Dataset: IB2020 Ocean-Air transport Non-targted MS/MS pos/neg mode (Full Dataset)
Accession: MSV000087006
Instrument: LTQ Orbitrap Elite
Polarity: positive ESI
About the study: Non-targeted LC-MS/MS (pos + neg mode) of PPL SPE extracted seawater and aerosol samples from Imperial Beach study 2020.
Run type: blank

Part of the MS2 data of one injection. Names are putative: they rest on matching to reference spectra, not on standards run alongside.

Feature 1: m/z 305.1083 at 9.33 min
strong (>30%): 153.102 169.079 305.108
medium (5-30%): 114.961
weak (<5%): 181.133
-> diazinon, CCOP(=S)(OCC)Oc1cc(C)nc(C(C)C)n1; C12H21N2O3PS, [M+H]+. No standard was run. (p = 0.93).
Possible structures for C12H21N2O3PS [M+H]+ (probability): diazinon, CCOP(=S)(OCC)Oc1cc(C)nc(C(C)C)n1 (0.93); something else (0.07)
Annotated peaks: 305.108 C12H22N2O3PS+ (precursor); 169.079 C8H13N2S+; 114.961 H4O3PS+

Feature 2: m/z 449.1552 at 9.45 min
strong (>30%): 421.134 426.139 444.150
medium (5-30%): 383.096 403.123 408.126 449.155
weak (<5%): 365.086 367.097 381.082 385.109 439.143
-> Unknown.

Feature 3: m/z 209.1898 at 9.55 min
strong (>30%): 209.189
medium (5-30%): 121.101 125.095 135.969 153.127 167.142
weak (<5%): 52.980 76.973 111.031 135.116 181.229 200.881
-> Composition C14H25O+; not identified further. (p = 0.97).
Possible structures (probability): 2,4,7,9-Tetramethyl-5-decyne-4,7-diol, CC(C)CC(C)(O)C#CC(C)(O)CC(C)C as [M+H-H2O]+ (0.14); 2,2,5,9-tetramethyldeca-4,8-dienal, CC(C)=CCCC(C)=CCC(C)(C)C=O as [M+H]+ (0.06); something else (0.80)
Annotated peaks: 209.189 C14H25O+ (precursor); 167.142 C11H19O+ loss of C3H6; 153.127 C10H17O+ loss of C4H8; 135.116 C10H15+ loss of C4H10O; 125.095 C8H13O+ loss of C6H12; 121.101 C9H13+ loss of C5H12O

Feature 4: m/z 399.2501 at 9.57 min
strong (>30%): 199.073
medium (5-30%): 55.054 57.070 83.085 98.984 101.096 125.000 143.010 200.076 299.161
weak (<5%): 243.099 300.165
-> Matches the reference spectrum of Tri(butoxyethyl)phosphate. Formula C18H39O7P, ion [M+H]+, structure CCCCOCCOP(=O)(OCCOCCCC)OCCOCCCC.
Annotated peaks: 299.161 C12H28O6P+; 243.099 C8H20O6P+; 199.073 C6H16O5P+; 143.010 C2H8O5P+; 125.000 C2H6O4P+; 101.096 C6H13O+; 98.984 H4O4P+; 83.085 C6H11+; 57.070 C4H9+

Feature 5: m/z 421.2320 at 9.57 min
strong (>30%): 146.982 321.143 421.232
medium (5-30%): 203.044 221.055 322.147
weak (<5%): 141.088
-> Likely formula C18H39O7P ([M+Na]+, ion C18H39NaO7P+). (p = 1.00).
Possible structures for C18H39O7P [M+Na]+ (probability): Tri(butoxyethyl)phosphate, CCCCOCCOP(=O)(OCCOCCCC)OCCOCCCC (0.17); something else (0.83)
Annotated peaks: 421.232 C18H39NaO7P+ (precursor); 321.143 C12H27NaO6P+; 221.055 C6H15NaO5P+; 203.044 C6H13NaO4P+; 146.982 C2H5NaO4P+

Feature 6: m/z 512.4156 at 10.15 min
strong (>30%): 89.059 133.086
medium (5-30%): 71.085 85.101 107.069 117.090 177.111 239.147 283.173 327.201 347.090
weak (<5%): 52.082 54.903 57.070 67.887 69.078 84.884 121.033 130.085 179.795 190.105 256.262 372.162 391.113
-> Likely formula C26H54O8 ([M+NH4]+, ion C26H58NO8+). (p = 0.92).
Possible structures for C26H54O8 [M+NH4]+ (probability): Dodecylheptaglycol, CCCCCCCCCCCCOCCOCCOCCOCCOCCOCCOCCO (0.32); CCCCCCCCCCC(C)OCCOCCOCCOCCOCCOCCOCCO (in silico) (0.04); something else (0.64)
Annotated peaks: 327.201 C14H31O8+; 239.147 C10H23O6+; 177.111 C8H17O4+; 133.086 C6H13O3+; 117.090 C6H13O2+; 107.069 C4H11O3+; 89.059 C4H9O2+; 85.101 C6H13+; 71.085 C5H11+

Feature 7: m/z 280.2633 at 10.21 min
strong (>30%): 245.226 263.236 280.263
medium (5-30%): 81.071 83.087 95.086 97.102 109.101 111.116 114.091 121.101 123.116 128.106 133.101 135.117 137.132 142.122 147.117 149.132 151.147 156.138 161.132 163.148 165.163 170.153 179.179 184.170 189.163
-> Composition C18H34NO+; not identified further. (p = 1.00).
Annotated peaks: 280.263 C18H34NO+ (precursor); 263.236 C18H31O+ loss of NH3; 245.226 C18H29+ loss of H2O + NH3; 179.179 C13H23+; 170.153 C10H20NO+; 165.163 C12H21+; 163.148 C12H19+; 156.138 C9H18NO+; 151.147 C11H19+; 149.132 C11H17+; 147.117 C11H15+; 142.122 C8H16NO+; 137.132 C10H17+; 135.117 C10H15+; 133.101 C10H13+; 128.106 C7H14NO+; 123.116 C9H15+; 121.101 C9H13+; 114.091 C6H12NO+; 111.116 C8H15+; 109.101 C8H13+

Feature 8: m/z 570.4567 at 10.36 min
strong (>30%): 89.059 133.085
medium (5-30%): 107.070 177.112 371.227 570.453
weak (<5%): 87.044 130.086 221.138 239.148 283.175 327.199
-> Likely formula C29H60O9 ([M+NH4]+, ion C29H64NO9+). (p = 0.95).
Possible structures for C29H60O9 [M+NH4]+ (probability): CCCCCCCCCCCC(C)OCCOCCOCCOCCOCCOCCOCCOCCO (0.26); CCCCCCCCCCCCCOCCOCCOCCOCCOCCOCCOCCOCCO (0.14); CCCCCCCCCCC(CC)OCCOCCOCCOCCOCCOCCOCCOCCO (in silico) (0.04); CCCCCCC(CCCCCC)OCCOCCOCCOCCOCCOCCOCCOCCO (in silico) (0.03); something else (0.53)
Annotated peaks: 570.453 C29H64NO9+ (precursor); 371.227 C16H35O9+; 177.112 C8H17O4+; 133.085 C6H13O3+; 107.070 C4H11O3+; 89.059 C4H9O2+
